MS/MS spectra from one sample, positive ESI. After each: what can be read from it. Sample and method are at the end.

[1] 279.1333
strong (>30%): 116.0706 [C5H10NO2+] 136.0757 [C8H10NO+] 279.1329 [precursor]
medium (5-30%): 70.0654 [C4H8N+] 72.0811 [C4H10N+] 84.0809 [C5H10N+] 86.0965 [C5H12N+] 120.0810 [C8H10N+] 130.0863 132.0655 137.0789 150.1279
weak (<5%): 215.1391 261.1229
What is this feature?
[M+H]+ of C14H18N2O4. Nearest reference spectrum tyrosyl-proline, NC(Cc1ccc(O)cc1)C(=O)N1CCCC1C(=O)O; the fit is partial, so an isomer is as likely. RT = 0.7 min

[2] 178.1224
strong (>30%): 119.0491 [C8H7O+ loss of C3H9N] 178.1226 [precursor]
medium (5-30%): 58.0656 [C3H8N+] 91.0542 [C7H7+ loss of C4H9NO]
weak (<5%): 59.0733 120.0524 128.9507 135.9453 137.0599 146.9611 160.0389 160.0759 172.9527
What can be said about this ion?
The ion is C11H16NO+. Confidence 1.00. RT = 0.7 min.
Possible structures for C11H16NO [M]+ (probability): (2-formylphenyl)methyl-trimethylazanium, C[N+](C)(C)Cc1ccccc1C=O: 38%; (3-formylphenyl)methyl-trimethylazanium, C[N+](C)(C)Cc1cccc(C=O)c1: 18%; trimethyl(phenacyl)azanium, C[N+](C)(C)CC(=O)c1ccccc1: 8%; (4-formylphenyl)methyl-trimethylazanium, C[N+](C)(C)Cc1ccc(C=O)cc1: 5%; other: 31%

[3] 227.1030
strong (>30%): 70.0654 [C4H8N+] 84.0445 [C4H6NO+] 84.0809 [C5H10N+] 116.0706 [C5H10NO2+] 133.0317 136.0758 [C8H10NO+ loss of C2H5NO3] 140.0705 [C7H10NO2+ loss of C3H5NO2] 182.0811 [C9H12NO3+ loss of CH3NO] 209.0920 [C10H13N2O3+ loss of H2O] 210.0759 [C10H12NO4+ loss of NH3] 227.1040 [precursor]
medium (5-30%): 149.0712 [C8H9N2O+ loss of C2H6O3] 180.1145 181.0974 [C9H13N2O2+ loss of CH2O2]
Best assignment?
Likely formula C10H14N2O4 ([M+H]+, ion C10H15N2O4+). Confidence 0.78. RT = 0.7 min

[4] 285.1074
strong (>30%): 180.0655 [C9H10NO3+] 182.0811 [C9H12NO3+] 208.0606 [C10H10NO4+ loss of C2H7NO2] 222.0761 [C11H12NO4+ loss of CH5NO2] 225.0871 [C10H13N2O4+ loss of C2H4O2] 232.0604 [C12H10NO4+ loss of 2 H2O + NH3] 250.0708 [C12H12NO5+ loss of H2O + NH3]
medium (5-30%): 84.0809 [C5H10N+] 136.0757 [C8H10NO+] 188.0706 [C11H10NO2+ loss of CH7NO4] 207.0765 [C10H11N2O3+ loss of C2H6O3] 209.0643 249.0871 [C12H13N2O4+ loss of 2 H2O] 251.0737
What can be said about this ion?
The ion is C12H17N2O6+. Confidence 0.99. RT = 0.7 min

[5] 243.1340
strong (>30%): 70.0655 [C4H8N+] 84.0811 [C5H10N+] 86.0964 [C5H12N+] 98.0965 [C6H12N+] 114.0662 225.1597
medium (5-30%): 72.0812 [C4H10N+] 84.0447 [C4H6NO+] 116.0711 [C5H10NO2+] 123.0441 [C7H7O2+] 129.1019 [C6H13N2O+] 165.0912 [C10H13O2+ loss of CH6N2O2] 197.1287 [C10H17N2O2+ loss of CH2O2] 243.1364 [precursor]
Identity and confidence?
The ion is C11H19N2O4+. Confidence 0.99. RT = 0.7 min

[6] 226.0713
strong (>30%): 70.0655 [C4H8N+] 136.0757 [C8H10NO+ loss of C2H2O4] 152.0706 [C8H10NO2+ loss of C2H2O3] 180.0656 [C9H10NO3+ loss of CH2O2] 182.0811 [C9H12NO3+ loss of CO2] 226.0714 [precursor]
medium (5-30%): 82.0653 [C5H8N+] 84.0810 116.0705 126.0546 [C6H8NO2+] 140.0705 [C7H10NO2+ loss of C3H2O3] 154.0863 [C8H12NO2+ loss of C2O3] 179.1179 208.0600 [C10H10NO4+ loss of H2O]
Annotation?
Likely formula C10H11NO5 ([M+H]+, ion C10H12NO5+). Confidence 0.84. RT = 0.8 min

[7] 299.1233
strong (>30%): 178.0862 [C10H12NO2+] 192.0289 194.0811 [C10H12NO3+] 221.0922 [C11H13N2O3+ loss of C2H6O3] 222.0762 [C11H12NO4+ loss of C2H7NO2] 239.1024 [C11H15N2O4+ loss of C2H4O2] 246.0758 [C13H12NO4+ loss of 2 H2O + NH3] 264.0864 [C13H14NO5+ loss of H2O + NH3]
medium (5-30%): 87.0441 [C4H7O2+] 204.0661 [C11H10NO3+ loss of C2H9NO3] 223.0796 236.0914 [C12H14NO4+ loss of CH5NO2] 262.0706 265.0899
Best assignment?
The ion is C13H19N2O6+. Confidence 0.94. RT = 0.8 min

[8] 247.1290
strong (>30%): 70.0655 [C4H8N+] 86.0966 [C5H12N+] 132.1019 [C6H14NO2+] 201.1232 [C9H17N2O3+ loss of CH2O2]
medium (5-30%): 70.0291 [C3H4NO+] 84.0809 [C5H10N+] 87.0553 [C3H7N2O+] 104.0527 112.0869 115.0502 [C4H7N2O2+] 116.0706 [C5H10NO2+] 124.0867 143.1180 [C7H15N2O+] 231.0679
What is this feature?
Likely formula C10H18N2O5 ([M+H]+, ion C10H19N2O5+). Confidence 0.99. RT = 0.8 min.
Possible structures for C10H18N2O5 [M+H]+ (probability): Asp-Ile, CCC(C)C(NC(=O)C(N)CC(=O)O)C(=O)O: 10%; aspartylleucine, CC(C)CC(NC(=O)C(N)CC(=O)O)C(=O)O: 6%; other: 84%

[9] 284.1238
strong (>30%): 70.0654 [C4H8N+] 203.0821 [C11H11N2O2+ loss of CH7NO3] 249.0869 [C12H13N2O4+ loss of H2O + NH3] 267.0978 [C12H15N2O5+ loss of NH3]
medium (5-30%): 84.0809 [C5H10N+] 110.0712 [C5H8N3+] 138.0183 [C6H4NO3+] 206.0449 [C10H8NO4+ loss of C2H10N2O] 221.0914 [C11H13N2O3+ loss of CH5NO2] 241.1181 [C11H17N2O4+ loss of HNCO] 250.0906 260.0447 268.0439 284.1208 [precursor]
Identity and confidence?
The ion is C12H18N3O5+. Confidence 0.99. RT = 0.8 min

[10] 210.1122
strong (>30%): 124.0755 [C7H10NO+ loss of C4H6O2] 210.1121 [precursor]
medium (5-30%): 70.0655 [C4H8N+] 84.0810 [C5H10N+] 87.0443 [C4H7O2+] 110.0600 [C6H8NO+] 126.0218 148.1118 [C10H14N+ loss of CH2O3] 150.0657 152.0061 165.0543 [C9H9O3+ loss of C2H7N] 167.0703 [C9H11O3+ loss of C2H5N] 168.0767 192.1017 [C11H14NO2+ loss of H2O]
What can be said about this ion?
Likely formula C11H15NO3 ([M+H]+, ion C11H16NO3+). Confidence 0.82. RT = 0.8 min

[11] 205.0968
strong (>30%): 146.0601 [C9H8NO+ loss of C2H5NO] 188.0705 [C11H10NO2+ loss of NH3]
medium (5-30%): 60.0449 84.0443 84.0808 108.0446 118.0651 [C8H8N+ loss of C3H5NO2] 126.0548 144.0812 [C10H10N+ loss of CH3NO2] 147.0638 159.0920 [C10H11N2+ loss of CH2O2] 178.0502 189.0745 205.0978 [precursor]
Best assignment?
Formula C11H12N2O2, ion [M+H]+. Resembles Tryptophan (c1cccc2c(CC(N)C(=O)O)c[nH]c12) but not peak for peak; possibly an isomer. Could also be O=C(O)CNCc1c[nH]c2ccccc12. RT = 0.9 min

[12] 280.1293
strong (>30%): 84.0811 [C5H10N+] 86.0966 [C5H12N+] 87.0552 [C3H7N2O+] 120.0808 [C8H10N+ phenylalanine immonium] 166.0862 [C9H12NO2+] 175.0867 [C10H11N2O+] 200.0706 [C12H10NO2+ loss of CH8N2O2] 221.0917 [C11H13N2O3+ loss of C2H5NO] 246.0758 263.1030 [C13H15N2O4+ loss of NH3]
medium (5-30%): 70.0654 [C4H8N+] 91.0542 [C7H7+ benzyl/tropylium] 136.0868 [C7H10N3+] 177.1019 [C10H13N2O+]
Identity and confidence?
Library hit: asparaginyl-phenylalanine; C13H17N3O4; [M+H]+; NC(=O)CC(N)C(=O)NC(Cc1ccccc1)C(=O)O. RT = 0.9 min

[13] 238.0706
strong (>30%): 192.0655 [C10H10NO3+ loss of CH2O2]
medium (5-30%): 72.0811 84.0447 [C4H6NO+] 89.0598 114.0550 [C5H8NO2+] 120.0809 [C8H10N+] 137.1075 142.0499 [C6H8NO3+ loss of C5H4O2] 146.0599 [C9H8NO+ loss of C2H4O4] 148.0760 [C9H10NO+ loss of C2H2O4] 166.0864 [C9H12NO2+ loss of C2O3] 192.1011 193.0690 220.1335
Which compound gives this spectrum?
Likely formula C11H11NO5 ([M+H]+, ion C11H12NO5+). Confidence 0.93. RT = 1.0 min

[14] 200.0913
strong (>30%): 154.0863 [C8H12NO2+ loss of CH2O2]
medium (5-30%): 74.0967 82.0653 [C5H8N+] 88.9682 114.0663 126.0914 [C7H12NO+ loss of C2H2O3] 128.9508 135.9452 146.9615 155.0895 158.9613 176.9804 182.0810 [C9H12NO3+ loss of H2O] 200.0915 [precursor]
Identity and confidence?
The ion is C9H14NO4+. Confidence 1.00. RT = 1.0 min.
Possible structures for C9H13NO4 [M+H]+ (probability): 1-(2-oxopropanoyl)piperidine-2-carboxylic acid, CC(=O)C(=O)N1CCCCC1C(=O)O: 14%; other: 86%

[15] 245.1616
strong (>30%): 114.0662 [C4H8N3O+]
medium (5-30%): 72.0810 [C4H10N+] 84.0809 [C5H10N+] 86.0965 [C5H12N+] 115.0502 [C4H7N2O2+] 132.1017 [C6H14NO2+] 182.0639 197.0919 199.1077 [C9H15N2O3+ loss of CH6N2] 210.0583 228.0693 245.1612 [precursor]
weak (<5%): 70.0655 [C4H8N+] 115.0692
What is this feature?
Likely formula C10H20N4O3 ([M+H]+, ion C10H21N4O3+). Confidence 0.98. RT = 1.0 min.
Possible structures for C10H20N4O3 [M+H]+ (probability): CCC(C)C(NC(=O)CN(C)C(=N)N)C(=O)O: 16%; CC(C)CC(NC(=O)CN(C)C(=N)N)C(=O)O: 11%; other: 73%

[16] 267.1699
strong (>30%): 72.0811 [C4H10N+] 74.0603 [C3H8NO+] 137.0597 [C8H9O2+] 250.1437 [C14H20NO3+ loss of NH3] 267.1700 [precursor]
medium (5-30%): 84.0807 [C5H10N+] 120.0808 [C8H10N+] 166.0861 [C9H12NO2+] 179.0702 [C10H11O3+ loss of C4H12N2] 209.1284 [C11H17N2O2+ loss of C3H6O] 226.1550 251.1466
weak (<5%): 56.0499 [C3H6N+] 138.0629
Annotation?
The ion is C14H23N2O3+. Confidence 1.00. RT = 1.1 min

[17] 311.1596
strong (>30%): 84.0809 [C5H10N+] 311.1600 [precursor]
medium (5-30%): 60.0449 [C2H6NO+] 70.0655 [C4H8N+] 86.0964 [C5H12N+] 116.0704 [C5H10NO2+] 120.0809 [C8H10N+] 130.0860 [C6H12NO2+] 140.0706 [C7H10NO2+] 166.0864 [C9H12NO2+]
weak (<5%): 72.0811 [C4H10N+] 84.0446 [C4H6NO+] 112.0758 [C6H10NO+] 213.1237 [C10H17N2O3+ loss of C5H6O2]
Annotation?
Ion formula probably C15H23N2O5+. Confidence 0.72. RT = 1.1 min

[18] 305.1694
strong (>30%): 84.0808 [C5H10N+] 86.0966 [C5H12N+] 100.0756 [C5H10NO+] 145.0969 [C6H13N2O2+] 146.0810 [C6H12NO3+] 173.0923 [C7H13N2O3+] 259.1646 [C12H23N2O4+ loss of CH2O2]
medium (5-30%): 70.0653 [C4H8N+] 72.0811 [C4H10N+] 74.0603 [C3H8NO+] 116.0704 [C5H10NO2+] 128.0703 [C6H10NO2+] 130.0860 [C6H12NO2+] 132.1017 [C6H14NO2+]
Which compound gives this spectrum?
Likely formula C13H24N2O6 ([M+H]+, ion C13H25N2O6+). Likely class: Carboxylic acids and derivatives. Confidence 0.97. RT = 1.1 min.
Possible structures for C13H24N2O6 [M+H]+ (probability): CCC(C)C(NC(=O)C(NC(C)C(=O)O)C(C)O)C(=O)O (in silico): 5%; CCC(C)C(NC(=O)C(C)NC(C(=O)O)C(C)O)C(=O)O (in silico): 5%; other: 90%

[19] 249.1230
strong (>30%): 144.0808 [C10H10N+] 158.0970 [C11H12N+ loss of C2H5NO3] 172.0758 [C11H10NO+ loss of C2H7NO2] 202.0858 [C12H12NO2+ loss of CH5NO] 214.0862 [C13H12NO2+ loss of H2O + NH3] 231.1125 [C13H15N2O2+ loss of H2O] 232.0966 [C13H14NO3+ loss of NH3]
medium (5-30%): 84.0811 [C5H10N+] 123.0440 [C7H7O2+] 155.0707 [C8H11O3+ loss of C5H6N2] 165.0546 [C9H9O3+ loss of C4H8N2] 168.0810 [C12H10N+ loss of CH7NO3] 178.0861 [C10H12NO2+ loss of C3H5NO] 203.0889
What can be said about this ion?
The ion is C13H17N2O3+. Confidence 0.99. RT = 1.2 min

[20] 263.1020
strong (>30%): 70.0654 [C4H8N+] 84.0808 [C5H10N+] 86.0965 160.0760 [C10H10NO+] 202.0865 [C12H12NO2+ loss of CH3NO2] 246.0761 [C13H12NO4+ loss of NH3] 246.0979 263.1025 [precursor]
medium (5-30%): 72.0811 [C4H10N+] 144.0812 [C10H10N+] 188.0711 [C11H10NO2+ loss of C2H5NO2] 216.1591 231.0752 [C12H11N2O3+ loss of CH4O] 245.0924 [C13H13N2O3+ loss of H2O]
What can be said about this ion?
Likely formula C13H14N2O4 ([M+H]+, ion C13H15N2O4+). Confidence 0.92. RT = 1.2 min

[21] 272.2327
strong (>30%): 100.0757 [C5H10NO+] 272.2328 [precursor]
medium (5-30%): 70.0655 [C4H8N+] 72.0810 [C4H10N+] 84.0808 [C5H10N+] 84.9598 86.0965 [C5H12N+] 156.1381 [C9H18NO+] 192.9104
weak (<5%): 116.0706 [C5H10NO2+] 121.0646 142.1224 [C8H16NO+] 174.8998 248.8991
What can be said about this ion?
The ion is C14H30N3O2+. Confidence 0.93. RT = 1.3 min

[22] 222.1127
strong (>30%): 58.0656 [C3H8N+] 119.0491 [C8H7O+] 178.1225 [C11H16NO+ loss of CO2] 222.1126 [precursor]
medium (5-30%): 59.0734 84.0810 [C5H10N+] 90.9768 91.0541 [C7H7+] 108.0444 [C6H6NO+] 118.0411 [C8H6O+•] 120.0523 135.0441 [C8H7O2+ loss of C4H9NO] 163.0391 [C9H7O3+ loss of C3H9N] 194.0558
What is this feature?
The ion is C12H16NO3+. Confidence 1.00. RT = 1.3 min.
Possible structures for C12H16NO3 [M]+ (probability): C[N+](C)(C)CC(=O)c1ccc(C(=O)O)cc1 (in silico): 9%; C[N+](C)(C)C(C(=O)O)C(=O)c1ccccc1 (in silico): 7%; other: 84%

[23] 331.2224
strong (>30%): 84.0809 [C5H10N+] 86.0964 [C5H12N+] 130.0862 [C6H12NO2+] 331.2221 [precursor]
medium (5-30%): 70.0655 [C4H8N+] 72.0811 [C4H10N+] 116.0706 [C5H10NO2+] 199.1799 268.1905 [C15H26NO3+ loss of CH5NO2]
weak (<5%): 84.0444 [C4H6NO+] 131.0898 227.1742 266.1120 314.1284
Annotation?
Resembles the [M+H]+ spectrum of Lys-C8:0 (CCCCCCCC(=O)NC(CCCCN)C(=O)O, m/z 273.2173); the precursor differs by +C2H2O2. (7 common, 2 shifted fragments) Ion C16H31N2O5+, neutral C16H30N2O5. Treat the relationship as a lead only. RT = 1.3 min

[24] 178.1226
strong (>30%): 119.0491 [C8H7O+ loss of C3H9N] 178.1226 [precursor]
medium (5-30%): 58.0656 [C3H8N+] 91.0542 [C7H7+ loss of C4H9NO]
weak (<5%): 59.0734 120.0525 128.9507 146.9615
Annotation?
The ion is C11H16NO+. Confidence 1.00. RT = 1.4 min.
Possible structures for C11H16NO [M]+ (probability): (3-formylphenyl)methyl-trimethylazanium, C[N+](C)(C)Cc1cccc(C=O)c1: 18%; (2-formylphenyl)methyl-trimethylazanium, C[N+](C)(C)Cc1ccccc1C=O: 18%; trimethyl(phenacyl)azanium, C[N+](C)(C)CC(=O)c1ccccc1: 16%; (4-formylphenyl)methyl-trimethylazanium, C[N+](C)(C)Cc1ccc(C=O)cc1: 4%; other: 44%

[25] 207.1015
strong (>30%): 105.0699 [C8H9+] 119.0855 [C9H11+ loss of C3H4O3] 143.0855 [C11H11+ loss of CH2O2 + H2O] 147.0804 [C10H11O+ loss of C2H4O2] 149.0597 [C9H9O2+ loss of C3H6O]
medium (5-30%): 84.9596 91.0543 [C7H7+] 129.0698 [C10H9+ loss of C2H6O3] 148.0838 161.0958 [C11H13O+ loss of CH2O2] 184.9690 189.0899 [C12H13O2+ loss of H2O] 190.1077 207.0989
Which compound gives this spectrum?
The ion is C12H15O3+. Confidence 1.00. RT = 1.4 min

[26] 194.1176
strong (>30%): 135.0440 [C8H7O2+ loss of C3H9N] 194.1175 [precursor]
medium (5-30%): 58.0656 [C3H8N+] 177.0545
weak (<5%): 70.0654 [C4H8N+] 72.0810 [C4H10N+] 89.0597 107.0490 [C7H7O+ loss of C4H9NO] 133.1011 [C10H13+ loss of CH3NO2] 136.0471 145.0282 149.0595 153.0547 170.9733
Annotation?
The ion is C11H16NO2+. Confidence 1.00. RT = 1.4 min.
Possible structures for C11H16NO2 [M]+ (probability): (4-carboxyphenyl)methyl-trimethylazanium, C[N+](C)(C)Cc1ccc(C(=O)O)cc1: 15%; other: 85%

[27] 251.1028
strong (>30%): 207.0765 [C10H11N2O3+ loss of C2H4O] 233.0919 [C12H13N2O3+ loss of H2O] 251.1028 [precursor]
medium (5-30%): 84.0808 [C5H10N+] 86.0965 104.1069 121.0759 [C7H9N2+] 205.0971 [C11H13N2O2+ loss of CH2O2] 234.0945
weak (<5%): 72.0812 [C4H10N+] 132.1016 163.0872 [C9H11N2O+ loss of C3H4O3] 189.0654 203.0813 [C11H11N2O2+ loss of CH4O2]
Identity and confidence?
The ion is C12H15N2O4+. Confidence 0.96. RT = 1.4 min

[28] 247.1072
strong (>30%): 156.0808 [C11H10N+ loss of C2H5NO3]
medium (5-30%): 124.0869 130.0655 [C9H8N+] 144.0810 [C10H10N+] 146.0600 [C9H8NO+] 157.0843 170.0604 [C11H8NO+ loss of C2H7NO2] 174.0914 [C11H12NO+ loss of C2H3NO2] 184.0758 [C12H10NO+ loss of CH5NO2] 188.0705 [C11H10NO2+ loss of C2H5NO] 202.0861 [C12H12NO2+ loss of CH3NO] 229.0967 [C13H13N2O2+ loss of H2O] 230.0811 [C13H12NO3+ loss of NH3] 247.1096 [precursor]
Annotation?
Likely formula C13H14N2O3 ([M+H]+, ion C13H15N2O3+). Confidence 0.95. RT = 1.4 min.
Possible structures for C13H14N2O3 [M+H]+ (probability): O=C(O)C1Cc2c([nH]c3ccccc23)C(CO)N1: 43%; 2-amino-5-(1H-indol-3-yl)-4-oxopentanoic acid, NC(CC(=O)Cc1c[nH]c2ccccc12)C(=O)O: 4%; other: 53%

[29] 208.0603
strong (>30%): 162.0550 [C9H8NO2+ loss of CH2O2]
medium (5-30%): 163.0585 208.0604 [precursor]
Best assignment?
The ion is C10H10NO4+. Confidence 0.99. RT = 1.5 min

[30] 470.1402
strong (>30%): 295.0931
medium (5-30%): 70.0654 [C4H8N+] 84.0809 [C5H10N+] 116.0706 [C5H10NO2+] 120.0444 [C7H6NO+] 176.0569 [C7H6N5O+] 177.0545 [C10H9O3+] 296.0971 313.1036 341.0993 [C15H13N6O4+] 342.1032
weak (<5%): 86.0967
Best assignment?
Likely formula C20H19N7O7 ([M+H]+, ion C20H20N7O7+). Likely class: Carboxylic acids and derivatives. Confidence 0.99. RT = 1.5 min.
Possible structures for C20H19N7O7 [M+H]+ (probability): N=c1nc(O)c2nc(CN(C=O)c3ccc(C(=O)NC(CCC(=O)O)C(=O)O)cc3)cnc2[nH]1: 45%; other: 55%

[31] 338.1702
strong (>30%): 70.0655 [C4H8N+] 72.0812 [C4H10N+] 84.0810 [C5H10N+] 86.0965 [C5H12N+] 100.0757 [C5H10NO+] 116.0706 [C5H10NO2+] 120.0808 [C8H10N+] 145.0973 [C6H13N2O2+] 146.0604 [C9H8NO+] 164.0708 [C9H10NO2+] 180.0768 [C8H10N3O2+] 182.0812 [C9H12NO3+]
medium (5-30%): 110.0600 [C6H8NO+] 130.0863 [C6H12NO2+]
Best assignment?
Likely formula C16H23N3O5 ([M+H]+, ion C16H24N3O5+). Confidence 0.91. RT = 1.5 min

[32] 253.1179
strong (>30%): 162.0550 [C9H8NO2+ loss of C3H9NO2] 190.0497 [C10H8NO3+ loss of C2H9NO] 208.0605 [C10H10NO4+ loss of C2H7N]
medium (5-30%): 84.0811 [C5H10N+] 86.0964 [C5H12N+] 104.1070 154.0473 163.0588 194.1152 209.0646 253.1165 [precursor]
weak (<5%): 120.0808 [C8H10N+] 190.1221 208.0967 [C11H14NO3+ loss of CH3NO]
Best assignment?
The ion is C12H17N2O4+. Confidence 0.99. RT = 1.6 min

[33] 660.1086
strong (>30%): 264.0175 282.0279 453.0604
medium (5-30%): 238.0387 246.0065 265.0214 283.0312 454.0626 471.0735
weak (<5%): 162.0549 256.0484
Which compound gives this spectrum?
No annotation. RT = 1.6 min

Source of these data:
Sample origin: Mus musculus
Mass spectrometer: Q Exactive
Study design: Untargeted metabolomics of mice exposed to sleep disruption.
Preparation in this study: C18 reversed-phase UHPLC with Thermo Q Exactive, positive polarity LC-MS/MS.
Strain: C57BL/6N
Treatment: sleep disruption (group not specified)
Method: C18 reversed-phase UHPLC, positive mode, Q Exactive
Title: ONR MouseStudy
Tags: Sleep disruption
Repository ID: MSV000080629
